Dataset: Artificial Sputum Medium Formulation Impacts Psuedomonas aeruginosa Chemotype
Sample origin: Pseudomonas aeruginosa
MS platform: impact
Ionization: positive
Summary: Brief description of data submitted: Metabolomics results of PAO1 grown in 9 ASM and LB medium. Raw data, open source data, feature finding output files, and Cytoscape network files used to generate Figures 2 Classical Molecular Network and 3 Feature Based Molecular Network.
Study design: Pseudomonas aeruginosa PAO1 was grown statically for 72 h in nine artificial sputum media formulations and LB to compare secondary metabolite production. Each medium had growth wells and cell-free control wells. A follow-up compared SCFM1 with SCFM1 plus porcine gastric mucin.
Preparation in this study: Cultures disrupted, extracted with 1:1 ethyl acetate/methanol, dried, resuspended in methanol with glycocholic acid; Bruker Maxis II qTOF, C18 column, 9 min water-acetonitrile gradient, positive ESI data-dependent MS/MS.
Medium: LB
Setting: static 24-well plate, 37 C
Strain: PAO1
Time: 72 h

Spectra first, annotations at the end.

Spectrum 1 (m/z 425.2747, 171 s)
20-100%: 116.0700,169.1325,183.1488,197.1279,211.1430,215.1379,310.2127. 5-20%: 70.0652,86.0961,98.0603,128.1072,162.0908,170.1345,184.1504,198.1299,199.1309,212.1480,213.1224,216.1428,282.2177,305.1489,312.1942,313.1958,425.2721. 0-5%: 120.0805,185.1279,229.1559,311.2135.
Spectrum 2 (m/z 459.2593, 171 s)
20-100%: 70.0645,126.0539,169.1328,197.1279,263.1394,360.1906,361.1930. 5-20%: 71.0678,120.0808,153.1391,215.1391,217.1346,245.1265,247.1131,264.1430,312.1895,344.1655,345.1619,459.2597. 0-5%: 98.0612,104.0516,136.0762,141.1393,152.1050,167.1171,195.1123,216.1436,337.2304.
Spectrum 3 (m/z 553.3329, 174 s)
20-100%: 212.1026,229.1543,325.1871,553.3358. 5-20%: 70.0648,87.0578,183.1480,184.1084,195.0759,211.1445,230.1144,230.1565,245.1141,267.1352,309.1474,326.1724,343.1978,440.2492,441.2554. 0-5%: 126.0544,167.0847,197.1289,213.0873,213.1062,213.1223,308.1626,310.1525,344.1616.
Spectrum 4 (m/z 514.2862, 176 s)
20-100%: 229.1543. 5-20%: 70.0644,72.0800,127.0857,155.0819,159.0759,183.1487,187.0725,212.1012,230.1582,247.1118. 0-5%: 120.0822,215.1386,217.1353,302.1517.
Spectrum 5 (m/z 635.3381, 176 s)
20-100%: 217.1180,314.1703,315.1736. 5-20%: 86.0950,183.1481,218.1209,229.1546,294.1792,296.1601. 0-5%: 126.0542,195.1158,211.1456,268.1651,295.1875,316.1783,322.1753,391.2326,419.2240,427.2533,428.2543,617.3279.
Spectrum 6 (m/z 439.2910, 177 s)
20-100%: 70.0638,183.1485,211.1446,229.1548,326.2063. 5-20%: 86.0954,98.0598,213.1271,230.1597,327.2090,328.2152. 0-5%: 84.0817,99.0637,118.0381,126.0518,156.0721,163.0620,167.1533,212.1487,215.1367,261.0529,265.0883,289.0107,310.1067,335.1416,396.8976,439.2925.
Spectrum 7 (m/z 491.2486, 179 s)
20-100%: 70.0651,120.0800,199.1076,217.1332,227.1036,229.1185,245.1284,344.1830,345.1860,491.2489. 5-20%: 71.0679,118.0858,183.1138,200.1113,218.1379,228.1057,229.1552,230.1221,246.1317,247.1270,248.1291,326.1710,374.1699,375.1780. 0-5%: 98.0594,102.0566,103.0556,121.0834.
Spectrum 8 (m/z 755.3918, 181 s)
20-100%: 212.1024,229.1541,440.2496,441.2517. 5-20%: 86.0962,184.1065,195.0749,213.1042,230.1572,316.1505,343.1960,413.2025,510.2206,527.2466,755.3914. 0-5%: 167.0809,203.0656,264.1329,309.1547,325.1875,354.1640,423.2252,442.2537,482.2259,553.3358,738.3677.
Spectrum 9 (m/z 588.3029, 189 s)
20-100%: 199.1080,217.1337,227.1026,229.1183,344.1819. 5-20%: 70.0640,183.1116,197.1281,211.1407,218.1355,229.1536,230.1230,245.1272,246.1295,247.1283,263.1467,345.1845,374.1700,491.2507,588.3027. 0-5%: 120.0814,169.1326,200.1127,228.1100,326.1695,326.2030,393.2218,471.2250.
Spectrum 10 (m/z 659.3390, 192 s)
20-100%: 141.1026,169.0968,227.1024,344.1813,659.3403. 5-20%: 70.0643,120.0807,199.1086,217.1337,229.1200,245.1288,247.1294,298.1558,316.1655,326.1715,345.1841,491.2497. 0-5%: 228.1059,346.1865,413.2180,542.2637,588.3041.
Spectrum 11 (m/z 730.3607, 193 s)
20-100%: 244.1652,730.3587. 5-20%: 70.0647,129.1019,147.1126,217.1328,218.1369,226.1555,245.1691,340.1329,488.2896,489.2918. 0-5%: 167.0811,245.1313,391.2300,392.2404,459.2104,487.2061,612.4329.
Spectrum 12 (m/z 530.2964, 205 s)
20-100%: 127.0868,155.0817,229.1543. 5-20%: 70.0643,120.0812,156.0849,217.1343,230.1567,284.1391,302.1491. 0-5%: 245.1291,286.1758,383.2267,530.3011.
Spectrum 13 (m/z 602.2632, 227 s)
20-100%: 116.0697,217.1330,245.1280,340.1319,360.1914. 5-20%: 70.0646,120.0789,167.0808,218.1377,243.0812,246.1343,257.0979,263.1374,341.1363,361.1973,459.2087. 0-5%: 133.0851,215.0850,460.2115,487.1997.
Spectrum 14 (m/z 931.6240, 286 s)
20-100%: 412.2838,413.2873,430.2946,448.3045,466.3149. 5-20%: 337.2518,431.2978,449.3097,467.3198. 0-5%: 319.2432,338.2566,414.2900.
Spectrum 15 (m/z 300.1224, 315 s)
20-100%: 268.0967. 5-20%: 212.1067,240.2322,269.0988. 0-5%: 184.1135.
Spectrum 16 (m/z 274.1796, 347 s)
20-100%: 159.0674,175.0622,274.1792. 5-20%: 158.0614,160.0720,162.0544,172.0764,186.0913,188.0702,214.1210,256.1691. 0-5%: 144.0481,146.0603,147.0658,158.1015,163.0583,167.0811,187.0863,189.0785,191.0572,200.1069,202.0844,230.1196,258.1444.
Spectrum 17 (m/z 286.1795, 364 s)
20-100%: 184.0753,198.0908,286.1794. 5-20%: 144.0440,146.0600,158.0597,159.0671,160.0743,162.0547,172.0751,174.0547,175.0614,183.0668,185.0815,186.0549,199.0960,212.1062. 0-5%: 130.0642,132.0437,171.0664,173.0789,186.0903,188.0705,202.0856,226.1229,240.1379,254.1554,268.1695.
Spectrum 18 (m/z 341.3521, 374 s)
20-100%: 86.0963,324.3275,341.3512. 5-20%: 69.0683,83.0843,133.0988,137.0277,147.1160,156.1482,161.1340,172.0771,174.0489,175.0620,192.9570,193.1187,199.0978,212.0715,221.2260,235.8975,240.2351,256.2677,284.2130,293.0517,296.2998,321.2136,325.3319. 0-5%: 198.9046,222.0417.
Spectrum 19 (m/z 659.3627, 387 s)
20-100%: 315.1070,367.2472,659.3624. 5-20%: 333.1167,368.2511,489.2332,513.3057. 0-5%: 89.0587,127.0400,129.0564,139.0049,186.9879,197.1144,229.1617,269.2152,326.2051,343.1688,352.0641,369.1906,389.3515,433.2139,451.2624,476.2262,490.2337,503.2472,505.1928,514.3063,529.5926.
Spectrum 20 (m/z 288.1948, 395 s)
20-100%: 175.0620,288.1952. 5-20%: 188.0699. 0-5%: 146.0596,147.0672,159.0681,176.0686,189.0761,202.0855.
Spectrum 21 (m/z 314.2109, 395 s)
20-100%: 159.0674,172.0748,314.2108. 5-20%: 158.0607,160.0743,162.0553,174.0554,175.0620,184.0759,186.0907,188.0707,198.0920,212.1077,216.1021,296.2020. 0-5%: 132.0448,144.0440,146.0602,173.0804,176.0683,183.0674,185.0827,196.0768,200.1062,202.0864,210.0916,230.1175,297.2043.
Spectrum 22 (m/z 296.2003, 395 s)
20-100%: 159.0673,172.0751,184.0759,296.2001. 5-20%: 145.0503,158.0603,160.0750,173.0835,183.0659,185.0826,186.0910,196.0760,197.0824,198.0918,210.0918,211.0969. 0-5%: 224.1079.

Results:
1 (425.2747): Likely formula C21H36N4O5 ([M+H]+, ion C21H37N4O5+).
Chance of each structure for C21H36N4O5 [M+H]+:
CC(C)CC(N)C(=O)N1CCCC1C(=O)NC(C(=O)N1CCCC1C(=O)O)C(C)C (in silico) (14%)
CCC(C)C(N)C(=O)N1CCCC1C(=O)NC(C(=O)N1CCCC1C(=O)O)C(C)C (in silico) (4%)
none of these (82%)
Peak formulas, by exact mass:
70.0652 C4H8N+
86.0961 C5H12N+
98.0603 C5H8NO+
116.0700 C5H10NO2+
120.0805 C8H10N+
128.1072 C7H14NO+
162.0908 C10H12NO+
169.1325 C9H17N2O+
183.1488 C10H19N2O+
197.1279 C10H17N2O2+
211.1430 C11H19N2O2+
213.1224 C10H17N2O3+
215.1379 C10H19N2O3+
282.2177 C15H28N3O2+
310.2127 C16H28N3O3+
312.1942 C20H26NO2+
425.2721 C21H37N4O5+ precursor
2 (459.2593): Likely formula C24H34N4O5 ([M+H]+, ion C24H35N4O5+). (p = 0.96).
Chance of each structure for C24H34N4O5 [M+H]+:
CC(C)C(N)C(=O)N1CCCC1C(=O)N1CCCC1C(=O)NC(Cc1ccccc1)C(=O)O (in silico) (22%)
none of these (78%)
Peak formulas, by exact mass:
70.0645 C4H8N+
120.0808 C8H10N+
126.0539 C6H8NO2+
136.0762 C8H10NO+
153.1391 C9H17N2+
169.1328 C9H17N2O+
195.1123 C10H15N2O2+
197.1279 C10H17N2O2+
215.1391 C10H19N2O3+
263.1394 C14H19N2O3+
360.1906 C19H26N3O4+ loss of C5H9NO
459.2597 C24H35N4O5+ precursor
3 (553.3329): Likely formula C26H44N6O7 ([M+H]+, ion C26H45N6O7+).
Peak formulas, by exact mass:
70.0648 C4H8N+
167.0847 C13H11+
183.1480 C10H19N2O+
184.1084 C8H14N3O2+
195.0759 C9H11N2O3+
211.1445 C11H19N2O2+
212.1026 C9H14N3O3+
213.1223 C10H17N2O3+
229.1543 C11H21N2O3+
245.1141 C11H13N6O+
267.1352 C14H15N6+
325.1871 C15H25N4O4+
440.2492 C20H34N5O6+
553.3358 C26H45N6O7+ precursor
4 (514.2862): Likely formula C23H39N5O8 ([M+H]+, ion C23H40N5O8+).
Peak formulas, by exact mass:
70.0644 C4H8N+
72.0800 C4H10N+
127.0857 C6H11N2O+
155.0819 C7H11N2O2+
159.0759 C6H11N2O3+
183.1487 C10H19N2O+
229.1543 C11H21N2O3+
247.1118 C18H15O+
5 (635.3381): Likely formula C30H46N6O9 ([M+H]+, ion C30H47N6O9+). (p = 0.90).
Chance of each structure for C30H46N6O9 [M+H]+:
CC(C)CC(NC(=O)C1CCCN1C(=O)C1CCC(=O)N1)C(=O)N1CCCC1C(=O)N1CCCC1C(=O)NC(C(=O)O)C(C)O (in silico) (13%)
CCC(C)C(NC(=O)C1CCCN1C(=O)C1CCC(=O)N1)C(=O)N1CCCC1C(=O)N1CCCC1C(=O)NC(C(=O)O)C(C)O (in silico) (3%)
none of these (84%)
Peak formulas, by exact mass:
183.1481 C10H19N2O+
195.1158 C15H15+
217.1180 C9H17N2O4+
229.1546 C11H21N2O3+
296.1601 C14H22N3O4+
314.1703 C14H24N3O5+
419.2240 C16H31N6O7+
427.2533 C20H35N4O6+
6 (439.2910): Likely formula C22H38N4O5 ([M+H]+, ion C22H39N4O5+). Likely class: Polypeptides. (p = 0.94).
Chance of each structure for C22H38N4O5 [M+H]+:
CC(C)CC(N)C(=O)N1CCCC1C(=O)N1CCCC1C(=O)NC(CC(C)C)C(=O)O (4%)
CCC(C)C(NC(=O)C1CCCN1C(=O)C1CCCN1C(=O)C(N)CC(C)C)C(=O)O (in silico) (4%)
CCC(C)C(N)C(=O)N1CCCC1C(=O)N1CCCC1C(=O)NC(C(=O)O)C(C)CC (in silico) (3%)
CCC(C)C(N)C(=O)N1CCCC1C(=O)N1CCCC1C(=O)NC(CC(C)C)C(=O)O (in silico) (3%)
none of these (86%)
Peak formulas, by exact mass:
86.0954 C5H12N+
98.0598 C5H8NO+
167.1533 C10H19N2+
183.1485 C10H19N2O+
211.1446 C11H19N2O2+
213.1271 C15H17O+
229.1548 C11H21N2O3+
326.2063 C16H28N3O4+
439.2925 C22H39N4O5+ precursor
7 (491.2486): Likely formula C24H34N4O7 ([M+H]+, ion C24H35N4O7+). Likely class: Polypeptides.
Chance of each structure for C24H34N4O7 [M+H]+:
CC(C)C(NC(=O)C(CCC(=O)O)NC(=O)C1CCCN1C(=O)C(N)Cc1ccccc1)C(=O)O (in silico) (23%)
none of these (77%)
Peak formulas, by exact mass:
70.0651 C4H8N+
98.0594 C5H8NO+
118.0858 C5H12NO2+
120.0800 C8H10N+
199.1076 C9H15N2O3+
217.1332 C13H17N2O+
229.1185 C10H17N2O4+
245.1284 C14H17N2O2+
326.1710 C15H24N3O5+
374.1699 C19H24N3O5+
491.2489 C24H35N4O7+ precursor
8 (755.3918): Likely formula C33H54N8O12 ([M+H]+, ion C33H55N8O12+). (p = 0.93).
Peak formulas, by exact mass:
86.0962 C5H12N+
212.1024 C9H14N3O3+
229.1541 C11H21N2O3+
738.3677 C33H52N7O12+ loss of NH3
755.3914 C33H55N8O12+ precursor
9 (588.3029): Likely formula C29H41N5O8 ([M+H]+, ion C29H42N5O8+). Likely class: Polypeptides.
Chance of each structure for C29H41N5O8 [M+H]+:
CC(C)C(NC(=O)C(CCC(=O)O)NC(=O)C1CCCN1C(=O)C(Cc1ccccc1)NC(=O)C1CCCN1)C(=O)O (in silico) (18%)
CC(C)C(NC(=O)C(CCC(=O)O)NC(=O)C1CCCN1C(=O)C1CCCN1C(=O)C(N)Cc1ccccc1)C(=O)O (in silico) (3%)
none of these (79%)
Peak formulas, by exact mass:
70.0640 C4H8N+
120.0814 C8H10N+
183.1116 C9H15N2O2+
197.1281 C10H17N2O2+
199.1080 C9H15N2O3+
217.1337 C13H17N2O+
227.1026 C10H15N2O4+
229.1183 C10H17N2O4+
229.1536 C11H21N2O3+
245.1272 C14H17N2O2+
247.1283 C10H19N2O5+
326.1695 C15H24N3O5+
326.2030 C11H28N5O6+
374.1700 C19H24N3O5+
588.3027 C29H42N5O8+ precursor
10 (659.3390): Likely formula C32H46N6O9 ([M+H]+, ion C32H47N6O9+). Likely class: Carboxylic acids and derivatives. (p = 0.94).
Chance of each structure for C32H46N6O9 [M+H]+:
CC(N)C(=O)N1CCCC1C(=O)NC(Cc1ccccc1)C(=O)N1CCCC1C(=O)NC(CCC(=O)O)C(=O)NC(C(=O)O)C(C)C (in silico) (24%)
none of these (76%)
Peak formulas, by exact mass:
70.0643 C4H8N+
120.0807 C8H10N+
141.1026 C7H13N2O+
169.0968 C8H13N2O2+
217.1337 C13H17N2O+
245.1288 C14H17N2O2+
247.1294 C11H15N6O+
316.1655 C17H22N3O3+
344.1813 C15H26N3O6+
491.2497 C24H35N4O7+
659.3403 C32H47N6O9+ precursor
11 (730.3607): Likely formula C35H51N7O8S ([M+H]+, ion C35H52N7O8S+). Likely class: Carboxylic acids and derivatives.
Peak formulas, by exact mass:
70.0647 C4H8N+
129.1019 C6H13N2O+
147.1126 C6H15N2O2+
167.0811 C8H11N2O2+
217.1328 C13H17N2O+
244.1652 C11H22N3O3+
730.3587 C35H52N7O8S+ precursor
12 (530.2964): Likely formula C27H39N5O6 ([M+H]+, ion C27H40N5O6+). Likely class: Polypeptides.
Chance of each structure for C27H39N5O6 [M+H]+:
CCC(C)C(NC(=O)C1CCCN1C(=O)C(Cc1ccccc1)NC(=O)C1CCCN1C(=O)CN)C(=O)O (49%)
CC(C)CC(NC(=O)C1CCCN1C(=O)C(Cc1ccccc1)NC(=O)C1CCCN1C(=O)CN)C(=O)O (21%)
none of these (30%)
Peak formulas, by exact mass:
70.0643 C4H8N+
120.0812 C8H10N+
127.0868 C6H11N2O+
155.0817 C7H11N2O2+
229.1543 C11H21N2O3+
284.1391 C16H18N3O2+
302.1491 C16H20N3O3+
530.3011 C27H40N5O6+ precursor
13 (602.2632): Likely formula C29H39N5O7S ([M+H]+, ion C29H40N5O7S+). (p = 0.96).
Chance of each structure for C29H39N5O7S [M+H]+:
CSCCC(NC(=O)C1CCC(=O)N1)C(=O)N1CCCC1C(=O)NC(Cc1ccccc1)C(=O)N1CCCC1C(=O)O (in silico) (22%)
none of these (78%)
Peak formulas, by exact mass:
70.0646 C4H8N+
116.0697 C5H10NO2+
167.0808 C8H11N2O2+
217.1330 C13H17N2O+
245.1280 C14H17N2O2+
257.0979 C16H17OS+
263.1374 C14H19N2O3+
340.1319 C15H22N3O4S+
459.2087 C28H31N2O2S+
487.1997 C24H31N4O5S+
14 (931.6240): The ion is C52H87N2O12+. Likely class: Steroids and steroid derivatives.
Peak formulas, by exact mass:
337.2518 C24H33O+
412.2838 C26H38NO3+
430.2946 C26H40NO4+
448.3045 C26H42NO5+
466.3149 C26H44NO6+
15 (300.1224): Likely formula C17H17NO4 ([M+H]+, ion C17H18NO4+). (p = 0.92).
Chance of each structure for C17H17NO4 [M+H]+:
COC(=O)c1cc2cc3c4c(c2oc1=O)CCCN4CCC3 (in silico) (21%)
none of these (79%)
Peak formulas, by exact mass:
212.1067 C14H14NO+ loss of C3H4O3
268.0967 C16H14NO3+ loss of CH4O
16 (274.1796): Likely formula C17H23NO2 ([M+H]+, ion C17H24NO2+). Likely class: Quinolines and derivatives.
Chance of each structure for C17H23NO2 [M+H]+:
2-n-octyl-4-hydroxyquinoline N-oxide, CCCCCCCCc1cc(O)c2ccccc2[n+]1[O-] (48%)
2-heptyl-1-methoxy-4(1H)-quinolinone, CCCCCCCc1cc(=O)c2ccccc2n1OC (5%)
none of these (47%)
Peak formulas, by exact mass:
146.0603 C9H8NO+
159.0674 C10H9NO+•
162.0544 C9H8NO2+
175.0622 C10H9NO2+•
186.0913 C12H12NO+ loss of C5H12O
188.0702 C11H10NO2+ loss of C6H14
200.1069 C13H14NO+ loss of C4H10O
256.1691 C17H22NO+ loss of H2O
274.1792 C17H24NO2+ precursor
17 (286.1795): [M+H]+ of C18H23NO2; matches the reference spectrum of CCCCCC=CCc1c(C)c(O)c2ccccc2[n+]1[O-].
Peak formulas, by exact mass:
130.0642 C9H8N+
132.0437 C8H6NO+
144.0440 C9H6NO+
146.0600 C9H8NO+
158.0597 C10H8NO+
159.0671 C10H9NO+•
160.0743 C10H10NO+
162.0547 C9H8NO2+
172.0751 C11H10NO+
174.0547 C10H8NO2+ from *c1c(C)c(O)c2ccccc2[n+]1[O-]
175.0614 C10H9NO2+•
183.0668 C12H9NO+•
184.0753 C12H10NO+
186.0549 C11H8NO2+
186.0903 C12H12NO+
188.0705 C11H10NO2+ from *Cc1c(C)c(O)c2ccccc2[n+]1[O-]
198.0908 C13H12NO+ loss of C5H12O
202.0856 C12H12NO2+ loss of C6H12
212.1062 C14H14NO+ loss of C4H10O
226.1229 C15H16NO+ loss of C3H8O
240.1379 C16H18NO+ loss of C2H6O
268.1695 C18H22NO+ loss of H2O
286.1794 C18H24NO2+ precursor
18 (341.3521): Likely formula C21H44N2O ([M+H]+, ion C21H45N2O+). Likely class: Fatty Acyls. (p = 0.91).
Peak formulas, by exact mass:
86.0963 C5H12N+
147.1160 C11H15+
341.3512 C21H45N2O+ precursor
19 (659.3627): Likely formula C31H56O13 ([M+Na]+, ion C31H56NaO13+).
Peak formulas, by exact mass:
89.0587 C4H9O2+
197.1144 C9H18NaO3+
315.1070 C14H19O8+
333.1167 C14H21O9+
343.1688 C24H23O2+
352.0641 C12H16O12+•
367.2472 C21H35O5+
369.1906 C19H29O7+
489.2332 C23H37O11+
513.3057 C27H45O9+
659.3624 C31H56NaO13+ precursor
20 (288.1948): The ion is C18H26NO2+. (p = 1.00).
Peak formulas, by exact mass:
146.0596 C9H8NO+
175.0620 C10H9NO2+•
188.0699 C11H10NO2+
288.1952 C18H26NO2+ precursor
21 (314.2109): Likely formula C20H27NO2 ([M+H]+, ion C20H28NO2+). Likely class: Quinolines and derivatives. (p = 0.92).
Chance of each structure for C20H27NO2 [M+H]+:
2-((Z)-undec-4'-enyl)-4-hydroxyquinoline N-oxide, CCCCCCC=CCCCc1cc(O)c2ccccc2[n+]1[O-] (30%)
none of these (70%)
Peak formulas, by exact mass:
132.0448 C8H6NO+
144.0440 C9H6NO+
146.0602 C9H8NO+
159.0674 C10H9NO+•
160.0743 C10H10NO+
162.0553 C9H8NO2+
172.0748 C11H10NO+
174.0554 C10H8NO2+
175.0620 C10H9NO2+•
184.0759 C12H10NO+
186.0907 C12H12NO+
188.0707 C11H10NO2+
200.1062 C13H14NO+
202.0864 C12H12NO2+
216.1021 C13H14NO2+ loss of C7H14
230.1175 C14H16NO2+ loss of C6H12
314.2108 C20H28NO2+ precursor
22 (296.2003): The ion is C20H26NO+. Likely class: Quinolines and derivatives. (p = 0.99).
Peak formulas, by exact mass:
158.0603 C10H8NO+
159.0673 C10H9NO+•
160.0750 C10H10NO+
172.0751 C11H10NO+
184.0759 C12H10NO+
186.0910 C12H12NO+
196.0760 C13H10NO+
198.0918 C13H12NO+ loss of C7H14
210.0918 C14H12NO+ loss of C6H14
296.2001 C20H26NO+ precursor
